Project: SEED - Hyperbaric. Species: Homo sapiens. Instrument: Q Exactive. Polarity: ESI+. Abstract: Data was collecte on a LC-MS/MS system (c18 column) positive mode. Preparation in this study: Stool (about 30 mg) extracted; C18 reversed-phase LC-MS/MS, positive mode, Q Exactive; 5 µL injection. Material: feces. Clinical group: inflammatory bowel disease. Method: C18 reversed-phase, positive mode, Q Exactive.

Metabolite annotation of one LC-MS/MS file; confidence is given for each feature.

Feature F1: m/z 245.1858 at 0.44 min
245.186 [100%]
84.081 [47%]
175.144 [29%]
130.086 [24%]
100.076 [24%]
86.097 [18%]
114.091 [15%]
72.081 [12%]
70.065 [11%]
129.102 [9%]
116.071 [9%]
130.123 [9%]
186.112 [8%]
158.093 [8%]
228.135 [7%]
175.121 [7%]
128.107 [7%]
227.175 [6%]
C12H25N2O3+; most likely C12H24N2O3 as [M+H]+. No structure assigned.
Peak assignments: 70.065: C4H8N+; 72.081: C4H10N+; 84.081: C5H10N+; 86.097: C5H12N+; 100.076: C5H10NO+; 114.091: C6H12NO+; 116.071: C5H10NO2+; 128.107: C7H14NO+; 129.102: C6H13N2O+; 130.086: C6H12NO2+; 130.123: C7H16NO+; 175.144: C8H19N2O2+ loss of C4H6O; 186.112: C9H16NO3+ loss of C3H9N; 227.175: C12H23N2O2+ loss of H2O; 245.186: precursor

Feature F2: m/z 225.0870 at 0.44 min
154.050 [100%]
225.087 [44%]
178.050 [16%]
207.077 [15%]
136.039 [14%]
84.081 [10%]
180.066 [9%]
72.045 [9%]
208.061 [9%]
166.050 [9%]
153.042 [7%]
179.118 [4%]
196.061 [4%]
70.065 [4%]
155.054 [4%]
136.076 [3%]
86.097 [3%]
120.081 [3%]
C10H13N2O4+; most likely C10H12N2O4 as [M+H]+. No structure assigned.
Peak assignments: 72.045: C3H6NO+; 84.081: C5H10N+; 136.039: C7H6NO2+ loss of C3H7NO2; 154.050: C7H8NO3+ loss of C3H5NO; 166.050: C8H8NO3+ loss of C2H5NO; 178.050: C9H8NO3+ loss of CH5NO; 180.066: C9H10NO3+ loss of CH3NO; 196.061: C9H10NO4+ loss of CH3N; 207.077: C10H11N2O3+ loss of H2O; 208.061: C10H10NO4+ loss of NH3; 225.087: precursor
Structure candidates for C10H12N2O4 [M+H]+, most likely first: 3-(3-aminopropanoylamino)-4-hydroxybenzoic acid, NCCC(=O)Nc1cc(C(=O)O)ccc1O: 18%; 5-(3-aminopropanoylamino)-2-hydroxybenzoic acid, NCCC(=O)Nc1ccc(O)c(C(=O)O)c1: 11%; NCCC(=O)c1cc(O)c(O)cc1NC=O (in silico): 3%; none of these: 68%

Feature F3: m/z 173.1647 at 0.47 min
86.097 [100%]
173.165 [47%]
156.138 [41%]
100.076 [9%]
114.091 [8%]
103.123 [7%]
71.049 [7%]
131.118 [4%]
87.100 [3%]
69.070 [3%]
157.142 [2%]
Composition C9H21N2O+; not identified further. Likely class: Carboximidic acids and derivatives.
Peak assignments: 71.049: C4H7O+; 86.097: C5H12N+ loss of C4H9NO; 100.076: C5H10NO+ loss of C4H11N; 103.123: C5H15N2+ loss of C4H6O; 114.091: C6H12NO+ loss of C3H9N; 156.138: C9H18NO+ loss of NH3; 173.165: precursor

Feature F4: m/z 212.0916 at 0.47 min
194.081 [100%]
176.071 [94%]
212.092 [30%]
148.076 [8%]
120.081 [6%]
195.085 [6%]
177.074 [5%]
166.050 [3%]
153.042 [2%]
Composition C10H14NO4+; not identified further.
Peak assignments: 120.081: C8H10N+ loss of C2H4O4; 148.076: C9H10NO+ loss of CH2O2 + H2O; 176.071: C10H10NO2+ loss of 2 H2O; 194.081: C10H12NO3+ loss of H2O; 212.092: precursor

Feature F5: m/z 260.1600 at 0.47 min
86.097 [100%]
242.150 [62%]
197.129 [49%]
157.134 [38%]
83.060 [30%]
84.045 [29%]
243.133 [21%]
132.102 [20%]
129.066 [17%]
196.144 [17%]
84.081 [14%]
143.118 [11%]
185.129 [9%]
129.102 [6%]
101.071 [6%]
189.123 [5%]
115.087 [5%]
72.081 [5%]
C11H22N3O4+; most likely C11H21N3O4 as [M+H]+. No structure assigned. Likely class: Carboxylic acids and derivatives.
Peak assignments: 72.081: C4H10N+; 83.060: C4H7N2+; 84.045: C4H6NO+; 84.081: C5H10N+; 86.097: C5H12N+; 101.071: C4H9N2O+; 115.087: C5H11N2O+; 129.066: C5H9N2O2+; 129.102: C6H13N2O+; 132.102: C6H14NO2+; 143.118: C7H15N2O+; 157.134: C8H17N2O+; 185.129: C9H17N2O2+ loss of C2H5NO2; 189.123: C8H17N2O3+ loss of C3H5NO; 196.144: C10H18N3O+ loss of CH2O2 + H2O; 197.129: C10H17N2O2+ loss of CH5NO2; 242.150: C11H20N3O3+ loss of H2O; 243.133: C11H19N2O4+ loss of NH3
Structure candidates for C11H21N3O4 [M+H]+, most likely first: Gln-Ile, CCC(C)C(NC(=O)C(N)CCC(N)=O)C(=O)O: 10%; Gln-Leu, CC(C)CC(NC(=O)C(N)CCC(N)=O)C(=O)O: 6%; none of these: 84%

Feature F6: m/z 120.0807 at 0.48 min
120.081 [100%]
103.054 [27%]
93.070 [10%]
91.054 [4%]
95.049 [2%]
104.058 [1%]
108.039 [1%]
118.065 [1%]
Composition C8H10N+; not identified further.
Peak assignments: 91.054: C7H7+ loss of CH3N; 93.070: C7H9+ loss of HCN; 103.054: C8H7+ loss of NH3; 120.081: precursor

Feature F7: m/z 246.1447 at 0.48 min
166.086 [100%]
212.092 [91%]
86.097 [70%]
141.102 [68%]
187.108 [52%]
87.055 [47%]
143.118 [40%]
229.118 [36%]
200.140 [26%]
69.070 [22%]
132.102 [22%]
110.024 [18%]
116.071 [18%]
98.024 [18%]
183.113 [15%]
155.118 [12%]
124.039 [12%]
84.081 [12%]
C10H20N3O4+; most likely C10H19N3O4 as [M+H]+. No structure assigned.
Peak assignments: 69.070: C5H9+; 84.081: C5H10N+; 86.097: C5H12N+; 87.055: C3H7N2O+; 98.024: C4H4NO2+; 110.024: C5H4NO2+; 116.071: C5H10NO2+; 124.039: C6H6NO2+; 132.102: C6H14NO2+; 141.102: C7H13N2O+; 143.118: C7H15N2O+; 155.118: C8H15N2O+ loss of C2H5NO3; 166.086: C9H12NO2+ loss of CH8N2O2; 183.113: C9H15N2O2+ loss of CH5NO2; 187.108: C8H15N2O3+ loss of C2H5NO; 200.140: C9H18N3O2+ loss of CH2O2; 229.118: C10H17N2O4+ loss of NH3
Structure candidates for C10H19N3O4 [M+H]+, most likely first: Asparaginyl-Isoleucine, CCC(C)C(NC(=O)C(N)CC(N)=O)C(=O)O: 18%; Asn-Leu, CC(C)CC(NC(=O)C(N)CC(N)=O)C(=O)O: 4%; none of these: 78%

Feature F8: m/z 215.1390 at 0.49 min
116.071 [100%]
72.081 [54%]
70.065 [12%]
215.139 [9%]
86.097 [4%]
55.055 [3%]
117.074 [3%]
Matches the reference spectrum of Valylproline. Formula C10H18N2O3, ion [M+H]+, structure CC(C)C(N)C(=O)N1CCCC1C(=O)O.
Peak assignments: 55.055: C4H7+; 70.065: C4H8N+ pyrrolinium (proline/pyrrolidine immonium); 72.081: C4H10N+ valine immonium; 86.097: C5H12N+; 116.071: C5H10NO2+ loss of C5H9NO; 215.139: precursor

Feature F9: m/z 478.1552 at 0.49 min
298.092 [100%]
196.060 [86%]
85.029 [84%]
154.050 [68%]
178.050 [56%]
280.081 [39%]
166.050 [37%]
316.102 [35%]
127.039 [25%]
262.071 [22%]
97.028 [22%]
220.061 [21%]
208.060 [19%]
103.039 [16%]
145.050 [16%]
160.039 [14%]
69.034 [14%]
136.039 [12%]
Composition C19H28NO13+; not identified further.
Peak assignments: 69.034: C4H5O+; 85.029: C4H5O2+; 97.028: C5H5O2+; 103.039: C4H7O3+; 127.039: C6H7O3+; 136.039: C7H6NO2+; 145.050: C6H9O4+; 154.050: C7H8NO3+; 160.039: C9H6NO2+; 166.050: C8H8NO3+; 178.050: C9H8NO3+; 196.060: C9H10NO4+; 208.060: C10H10NO4+; 220.061: C11H10NO4+; 262.071: C13H12NO5+; 280.081: C13H14NO6+; 298.092: C13H16NO7+; 316.102: C13H18NO8+

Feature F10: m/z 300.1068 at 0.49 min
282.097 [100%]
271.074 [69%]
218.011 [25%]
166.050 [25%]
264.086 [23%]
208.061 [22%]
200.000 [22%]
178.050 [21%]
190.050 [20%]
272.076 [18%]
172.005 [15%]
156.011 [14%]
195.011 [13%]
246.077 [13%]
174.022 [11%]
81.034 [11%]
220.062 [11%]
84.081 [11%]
Composition C13H18NO7+; not identified further.
Peak assignments: 81.034: C5H5O+; 84.081: C5H10N+; 166.050: C8H8NO3+; 178.050: C9H8NO3+; 190.050: C10H8NO3+; 208.061: C10H10NO4+ loss of C3H8O3; 246.077: C13H12NO4+ loss of 3 H2O; 264.086: C13H14NO5+ loss of 2 H2O; 282.097: C13H16NO6+ loss of H2O

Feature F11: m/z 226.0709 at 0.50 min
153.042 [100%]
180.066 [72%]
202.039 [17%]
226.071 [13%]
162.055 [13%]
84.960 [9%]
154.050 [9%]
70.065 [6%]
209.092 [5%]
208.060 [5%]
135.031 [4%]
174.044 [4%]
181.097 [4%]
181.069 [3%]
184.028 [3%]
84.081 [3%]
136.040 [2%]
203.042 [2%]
C10H12NO5+; most likely C10H11NO5 as [M+H]+. No structure assigned.
Peak assignments: 70.065: C4H8N+; 153.042: C7H7NO3+•; 154.050: C7H8NO3+ loss of C3H4O2; 162.055: C9H8NO2+ loss of CH2O2 + H2O; 180.066: C9H10NO3+ loss of CH2O2; 208.060: C10H10NO4+ loss of H2O; 226.071: precursor
Structure candidates for C10H11NO5 [M+H]+, most likely first: CC(Nc1cc(C(=O)O)ccc1O)C(=O)O: 30%; none of these: 70%

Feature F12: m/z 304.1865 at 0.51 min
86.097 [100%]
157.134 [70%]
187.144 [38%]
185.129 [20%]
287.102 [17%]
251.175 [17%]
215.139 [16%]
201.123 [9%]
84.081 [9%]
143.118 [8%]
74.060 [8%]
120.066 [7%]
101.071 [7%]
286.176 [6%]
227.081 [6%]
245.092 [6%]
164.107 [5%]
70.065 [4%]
C13H26N3O5+; most likely C13H25N3O5 as [M+H]+. No structure assigned.
Peak assignments: 74.060: C3H8NO+; 84.081: C5H10N+; 86.097: C5H12N+; 101.071: C4H9N2O+; 120.066: C4H10NO3+; 143.118: C7H15N2O+; 157.134: C8H17N2O+; 164.107: C10H14NO+; 185.129: C9H17N2O2+; 187.144: C9H19N2O2+; 201.123: C9H17N2O3+; 215.139: C10H19N2O3+ loss of C3H7NO2; 286.176: C13H24N3O4+ loss of H2O
Structure candidates for C13H25N3O5 [M+H]+, most likely first: Leu-Ala-Thr, CC(C)CC(N)C(=O)NC(C)C(=O)NC(C(=O)O)C(C)O: 11%; none of these: 89%

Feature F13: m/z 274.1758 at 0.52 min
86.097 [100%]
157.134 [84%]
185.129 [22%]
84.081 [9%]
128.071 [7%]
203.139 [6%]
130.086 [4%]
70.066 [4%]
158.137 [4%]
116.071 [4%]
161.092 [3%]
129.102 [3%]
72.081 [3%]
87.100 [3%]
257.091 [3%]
C12H24N3O4+; most likely C12H23N3O4 as [M+H]+. No structure assigned.
Peak assignments: 84.081: C5H10N+; 86.097: C5H12N+; 128.071: C6H10NO2+; 130.086: C6H12NO2+; 157.134: C8H17N2O+; 185.129: C9H17N2O2+ loss of C3H7NO2; 203.139: C9H19N2O3+ loss of C3H5NO
Structure candidates for C12H23N3O4 [M+H]+, most likely first: Ile-Ala-Ala, CCC(C)C(N)C(=O)NC(C)C(=O)NC(C)C(=O)O: 15%; Leu-Ala-Ala, CC(C)CC(N)C(=O)NC(C)C(=O)NC(C)C(=O)O: 11%; none of these: 74%

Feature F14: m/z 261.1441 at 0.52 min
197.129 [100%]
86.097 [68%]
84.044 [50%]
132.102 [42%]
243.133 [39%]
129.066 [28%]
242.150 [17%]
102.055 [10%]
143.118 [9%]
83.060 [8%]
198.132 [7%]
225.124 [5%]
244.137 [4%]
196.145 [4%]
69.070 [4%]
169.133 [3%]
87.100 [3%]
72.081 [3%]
C11H21N2O5+; most likely C11H20N2O5 as [M+H]+. No structure assigned.
Peak assignments: 83.060: C4H7N2+; 84.044: C4H6NO+; 86.097: C5H12N+; 102.055: C4H8NO2+; 129.066: C5H9N2O2+; 132.102: C6H14NO2+; 143.118: C7H15N2O+; 197.129: C10H17N2O2+ loss of CH2O2 + H2O; 225.124: C11H17N2O3+ loss of 2 H2O; 243.133: C11H19N2O4+ loss of H2O
Structure candidates for C11H20N2O5 [M+H]+, most likely first: glutamylisoleucine, CCC(C)C(NC(=O)C(N)CCC(=O)O)C(=O)O: 43%; Glu-Leu, CC(C)CC(NC(=O)C(N)CCC(=O)O)C(=O)O: 3%; gamma-Glu-Ile, CCC(C)C(NC(=O)CCC(N)C(=O)O)C(=O)O: 3%; none of these: 51%

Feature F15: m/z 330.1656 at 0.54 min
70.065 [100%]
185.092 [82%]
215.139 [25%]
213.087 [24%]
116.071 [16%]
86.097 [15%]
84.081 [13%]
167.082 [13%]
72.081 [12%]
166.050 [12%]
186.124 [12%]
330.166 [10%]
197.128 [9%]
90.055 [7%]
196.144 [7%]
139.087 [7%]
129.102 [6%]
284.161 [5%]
C14H24N3O6+; most likely C14H23N3O6 as [M+H]+. No structure assigned.
Peak assignments: 70.065: C4H8N+; 72.081: C4H10N+; 84.081: C5H10N+; 86.097: C5H12N+; 90.055: C3H8NO2+; 116.071: C5H10NO2+; 129.102: C6H13N2O+; 139.087: C7H11N2O+; 166.050: C8H8NO3+; 167.082: C8H11N2O2+; 185.092: C8H13N2O3+; 186.124: C8H16N3O2+; 196.144: C10H18N3O+; 197.128: C10H17N2O2+; 213.087: C9H13N2O4+; 215.139: C10H19N2O3+; 284.161: C13H22N3O4+ loss of CH2O2; 330.166: precursor

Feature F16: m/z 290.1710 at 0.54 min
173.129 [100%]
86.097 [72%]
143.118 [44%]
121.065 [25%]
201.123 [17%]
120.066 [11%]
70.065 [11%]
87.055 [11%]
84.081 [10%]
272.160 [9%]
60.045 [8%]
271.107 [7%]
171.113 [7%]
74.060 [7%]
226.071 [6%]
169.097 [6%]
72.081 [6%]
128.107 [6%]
C12H24N3O5+; most likely C12H23N3O5 as [M+H]+. No structure assigned.
Peak assignments: 60.045: C2H6NO+; 70.065: C4H8N+; 72.081: C4H10N+; 74.060: C3H8NO+; 84.081: C5H10N+; 86.097: C5H12N+; 87.055: C3H7N2O+; 120.066: C4H10NO3+; 121.065: C8H9O+; 128.107: C7H14NO+; 143.118: C7H15N2O+; 169.097: C8H13N2O2+; 171.113: C8H15N2O2+; 173.129: C8H17N2O2+; 201.123: C9H17N2O3+ loss of C3H7NO2; 272.160: C12H22N3O4+ loss of H2O
Structure candidates for C12H23N3O5 [M+H]+, most likely first: Leu-Ser-Ala, CC(C)CC(N)C(=O)NC(CO)C(=O)NC(C)C(=O)O: 8%; Ser-Leu-Ala, CC(C)CC(NC(=O)C(N)CO)C(=O)NC(C)C(=O)O: 7%; Gly-Leu-Thr, CC(C)CC(NC(=O)CN)C(=O)NC(C(=O)O)C(C)O: 6%; none of these: 79%

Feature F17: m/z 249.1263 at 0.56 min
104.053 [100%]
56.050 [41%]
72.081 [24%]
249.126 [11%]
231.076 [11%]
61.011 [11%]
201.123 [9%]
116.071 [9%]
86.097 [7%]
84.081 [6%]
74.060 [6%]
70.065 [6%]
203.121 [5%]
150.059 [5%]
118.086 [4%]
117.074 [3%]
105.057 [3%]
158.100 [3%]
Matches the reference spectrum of met-val. Formula C10H20N2O3S, ion [M+H]+, structure CSCCC(N)C(=O)NC(C(=O)O)C(C)C.
Peak assignments: 56.050: C3H6N+; 61.011: C2H5S+; 70.065: C4H8N+; 72.081: C4H10N+ valine immonium; 74.060: C3H8NO+; 84.081: C5H10N+; 86.097: C5H12N+; 104.053: C4H10NS+; 116.071: C5H10NO2+; 118.086: C5H12NO2+; 158.100: C8H16NS+ loss of C2H5NO3; 201.123: C9H17N2O3+ loss of CH4S; 203.121: C9H19N2OS+ loss of CH2O2; 249.126: precursor

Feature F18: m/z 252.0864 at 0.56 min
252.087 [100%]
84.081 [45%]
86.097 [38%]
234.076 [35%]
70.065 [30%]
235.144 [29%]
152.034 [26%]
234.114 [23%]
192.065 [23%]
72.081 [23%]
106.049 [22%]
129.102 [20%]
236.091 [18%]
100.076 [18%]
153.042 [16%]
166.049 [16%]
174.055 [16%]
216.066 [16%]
Composition C12H14NO5+; not identified further.
Peak assignments: 70.065: C4H8N+; 72.081: C4H10N+; 84.081: C5H10N+; 100.076: C5H10NO+; 152.034: C7H6NO3+; 153.042: C7H7NO3+•; 166.049: C8H8NO3+ loss of C4H6O2; 174.055: C10H8NO2+ loss of C2H6O3; 192.065: C10H10NO3+ loss of C2H4O2; 216.066: C12H10NO3+ loss of 2 H2O; 234.076: C12H12NO4+ loss of H2O; 252.087: precursor

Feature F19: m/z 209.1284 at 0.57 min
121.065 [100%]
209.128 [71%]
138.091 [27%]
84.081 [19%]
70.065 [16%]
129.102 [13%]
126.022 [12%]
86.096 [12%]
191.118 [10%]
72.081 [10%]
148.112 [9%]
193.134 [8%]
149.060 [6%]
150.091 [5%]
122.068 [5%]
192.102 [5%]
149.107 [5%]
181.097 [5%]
Composition C11H17N2O2+; not identified further.
Peak assignments: 70.065: C4H8N+; 72.081: C4H10N+; 84.081: C5H10N+; 86.096: C5H12N+; 121.065: C8H9O+ loss of C3H8N2O; 129.102: C6H13N2O+ loss of C5H4O; 138.091: C8H12NO+ loss of C3H5NO; 148.112: C10H14N+ loss of CH3NO2; 149.060: C9H9O2+ loss of C2H8N2; 149.107: C9H13N2+ loss of C2H4O2; 150.091: C9H12NO+ loss of C2H5NO; 181.097: C9H13N2O2+ loss of C2H4; 191.118: C11H15N2O+ loss of H2O; 192.102: C11H14NO2+ loss of NH3; 209.128: precursor

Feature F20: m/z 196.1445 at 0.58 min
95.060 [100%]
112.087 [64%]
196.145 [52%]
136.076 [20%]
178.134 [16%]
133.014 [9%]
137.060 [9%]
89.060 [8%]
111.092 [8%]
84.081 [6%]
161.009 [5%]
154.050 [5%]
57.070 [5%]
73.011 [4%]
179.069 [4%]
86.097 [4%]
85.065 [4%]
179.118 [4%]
C10H18N3O+; most likely C10H17N3O as [M+H]+. No structure assigned.
Peak assignments: 57.070: C4H9+; 84.081: C5H10N+; 85.065: C5H9O+; 86.097: C5H12N+; 95.060: C5H7N2+; 111.092: C6H11N2+ loss of C4H7NO; 112.087: C5H10N3+ loss of C5H8O; 136.076: C8H10NO+ loss of C2H8N2; 178.134: C10H16N3+ loss of H2O; 196.145: precursor

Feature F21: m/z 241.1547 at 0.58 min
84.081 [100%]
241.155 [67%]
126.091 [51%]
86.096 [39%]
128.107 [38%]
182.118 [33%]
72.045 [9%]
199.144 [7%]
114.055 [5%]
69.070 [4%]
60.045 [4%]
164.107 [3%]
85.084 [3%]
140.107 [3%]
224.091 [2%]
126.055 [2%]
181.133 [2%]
Composition C12H21N2O3+; not identified further.
Peak assignments: 69.070: C5H9+; 72.045: C3H6NO+; 84.081: C5H10N+; 86.096: C5H12N+; 114.055: C5H8NO2+; 126.091: C7H12NO+; 128.107: C7H14NO+; 182.118: C10H16NO2+ loss of C2H5NO; 199.144: C10H19N2O2+ loss of C2H2O; 241.155: precursor

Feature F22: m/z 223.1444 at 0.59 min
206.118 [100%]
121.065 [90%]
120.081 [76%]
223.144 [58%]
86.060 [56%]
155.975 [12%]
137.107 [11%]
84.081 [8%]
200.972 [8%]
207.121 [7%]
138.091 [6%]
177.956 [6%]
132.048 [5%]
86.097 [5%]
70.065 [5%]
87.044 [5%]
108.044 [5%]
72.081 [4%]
Composition C12H19N2O2+; not identified further.
Peak assignments: 70.065: C4H8N+; 72.081: C4H10N+; 84.081: C5H10N+; 86.060: C4H8NO+; 86.097: C5H12N+; 87.044: C4H7O2+; 108.044: C6H6NO+; 120.081: C8H10N+; 121.065: C8H9O+; 137.107: C8H13N2+ loss of C4H6O2; 138.091: C8H12NO+ loss of C4H7NO; 206.118: C12H16NO2+ loss of NH3; 223.144: precursor

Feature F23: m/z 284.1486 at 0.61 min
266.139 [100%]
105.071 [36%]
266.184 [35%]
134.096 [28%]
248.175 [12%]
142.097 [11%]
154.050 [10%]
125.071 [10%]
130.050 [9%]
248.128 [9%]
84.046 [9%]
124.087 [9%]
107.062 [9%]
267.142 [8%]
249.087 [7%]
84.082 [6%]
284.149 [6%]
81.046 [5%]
C14H22NO5+; most likely C14H21NO5 as [M+H]+. No structure assigned.
Peak assignments: 130.050: C5H8NO3+; 134.096: C9H12N+; 154.050: C7H8NO3+; 248.128: C14H18NO3+ loss of 2 H2O; 266.139: C14H20NO4+ loss of H2O; 284.149: precursor
Structure candidates for C14H21NO5 [M+H]+, most likely first: 3,4,5,6-tetrahydroxy-2-(2-phenylethylamino)hexanal, O=CC(NCCc1ccccc1)C(O)C(O)C(O)CO: 34%; none of these: 66%

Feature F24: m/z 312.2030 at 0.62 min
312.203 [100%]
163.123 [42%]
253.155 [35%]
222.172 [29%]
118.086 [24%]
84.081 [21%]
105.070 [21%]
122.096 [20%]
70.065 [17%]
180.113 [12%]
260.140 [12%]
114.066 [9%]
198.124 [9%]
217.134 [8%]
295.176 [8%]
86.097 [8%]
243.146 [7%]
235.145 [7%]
Formula C14H25N5O3 ([M+H]+), rings plus double bonds: 5. No structure assigned.
Peak assignments: 70.065: C4H8N+; 84.081: C5H10N+; 86.097: C5H12N+; 105.070: C8H9+; 114.066: C4H8N3O+; 118.086: C5H12NO2+; 122.096: C8H12N+; 163.123: C10H15N2+; 180.113: C9H14N3O+; 198.124: C9H16N3O2+; 217.134: C13H17N2O+ loss of CH9N3O2; 222.172: C11H20N5+ loss of C3H6O3; 235.145: C13H19N2O2+ loss of CH7N3O; 243.146: C10H19N4O3+ loss of C4H7N; 253.155: C13H21N2O3+ loss of CH5N3; 295.176: C14H23N4O3+ loss of NH3; 312.203: precursor

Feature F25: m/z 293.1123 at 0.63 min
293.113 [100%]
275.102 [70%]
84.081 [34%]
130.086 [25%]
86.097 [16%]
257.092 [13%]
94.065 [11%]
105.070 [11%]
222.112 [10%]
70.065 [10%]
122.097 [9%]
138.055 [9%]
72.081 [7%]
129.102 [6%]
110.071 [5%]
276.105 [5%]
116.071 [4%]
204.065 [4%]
C14H17N2O5+; most likely C14H16N2O5 as [M+H]+. No structure assigned.
Peak assignments: 70.065: C4H8N+; 72.081: C4H10N+; 84.081: C5H10N+; 86.097: C5H12N+; 94.065: C6H8N+; 105.070: C8H9+; 116.071: C5H10NO2+; 122.097: C8H12N+; 129.102: C6H13N2O+; 130.086: C6H12NO2+; 138.055: C7H8NO2+; 204.065: C11H10NO3+ loss of C3H7NO2; 222.112: C12H16NO3+ loss of C2HNO2; 257.092: C14H13N2O3+ loss of 2 H2O; 275.102: C14H15N2O4+ loss of H2O; 293.113: precursor

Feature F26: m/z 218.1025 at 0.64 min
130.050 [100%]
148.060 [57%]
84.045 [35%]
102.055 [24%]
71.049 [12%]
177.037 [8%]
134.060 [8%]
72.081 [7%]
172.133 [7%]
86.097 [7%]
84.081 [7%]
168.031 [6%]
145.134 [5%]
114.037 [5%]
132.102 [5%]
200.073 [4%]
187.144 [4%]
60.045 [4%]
C9H16NO5+; most likely C9H15NO5 as [M+H]+. No structure assigned.
Peak assignments: 71.049: C4H7O+; 72.081: C4H10N+; 84.045: C4H6NO+; 84.081: C5H10N+; 86.097: C5H12N+; 102.055: C4H8NO2+; 130.050: C5H8NO3+ loss of C4H8O2; 132.102: C6H14NO2+ loss of C3H2O3; 134.060: C8H8NO+ loss of CH8O4; 148.060: C5H10NO4+ loss of C4H6O
Structure candidates for C9H15NO5 [M+H]+, most likely first: 2-(butanoylamino)pentanedioic acid, CCCC(=O)NC(CCC(=O)O)C(=O)O: 42%; none of these: 58%

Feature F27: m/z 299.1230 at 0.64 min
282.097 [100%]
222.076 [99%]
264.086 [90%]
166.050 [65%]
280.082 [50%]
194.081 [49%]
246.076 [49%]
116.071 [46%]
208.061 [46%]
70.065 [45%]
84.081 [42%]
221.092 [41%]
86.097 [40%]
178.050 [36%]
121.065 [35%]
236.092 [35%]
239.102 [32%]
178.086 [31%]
Tentative composition C13H19N2O6+.
Peak assignments: 70.065: C4H8N+; 84.081: C5H10N+; 86.097: C5H12N+; 116.071: C5H10NO2+; 121.065: C8H9O+; 166.050: C8H8NO3+; 178.050: C9H8NO3+; 178.086: C10H12NO2+; 194.081: C10H12NO3+; 208.061: C10H10NO4+ loss of C3H9NO2; 221.092: C11H13N2O3+ loss of C2H6O3; 222.076: C11H12NO4+ loss of C2H7NO2; 236.092: C12H14NO4+ loss of CH5NO2; 239.102: C11H15N2O4+ loss of C2H4O2; 246.076: C13H12NO4+ loss of 2 H2O + NH3; 264.086: C13H14NO5+ loss of H2O + NH3; 282.097: C13H16NO6+ loss of NH3

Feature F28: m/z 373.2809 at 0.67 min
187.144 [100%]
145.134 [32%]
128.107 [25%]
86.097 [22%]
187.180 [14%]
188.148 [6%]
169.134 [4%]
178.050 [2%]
Composition C18H37N4O4+; not identified further.
Peak assignments: 86.097: C5H12N+; 128.107: C7H14NO+; 145.134: C7H17N2O+; 187.144: C9H19N2O2+; 187.180: C10H23N2O+

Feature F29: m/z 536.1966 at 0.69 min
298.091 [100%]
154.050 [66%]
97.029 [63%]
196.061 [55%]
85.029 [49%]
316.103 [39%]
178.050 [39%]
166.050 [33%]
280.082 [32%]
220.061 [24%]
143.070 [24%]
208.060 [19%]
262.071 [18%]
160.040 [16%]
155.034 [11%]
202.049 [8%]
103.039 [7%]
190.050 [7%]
Tentative composition C22H34NO14+. Another ion of the same compound would help confirm this.
Peak assignments: 85.029: C4H5O2+; 97.029: C5H5O2+; 103.039: C4H7O3+; 143.070: C7H11O3+; 154.050: C7H8NO3+; 155.034: C7H7O4+; 160.040: C9H6NO2+; 166.050: C8H8NO3+; 178.050: C9H8NO3+; 190.050: C10H8NO3+; 196.061: C9H10NO4+; 202.049: C11H8NO3+; 208.060: C10H10NO4+; 220.061: C11H10NO4+; 262.071: C13H12NO5+; 280.082: C13H14NO6+; 298.091: C13H16NO7+; 316.103: C13H18NO8+
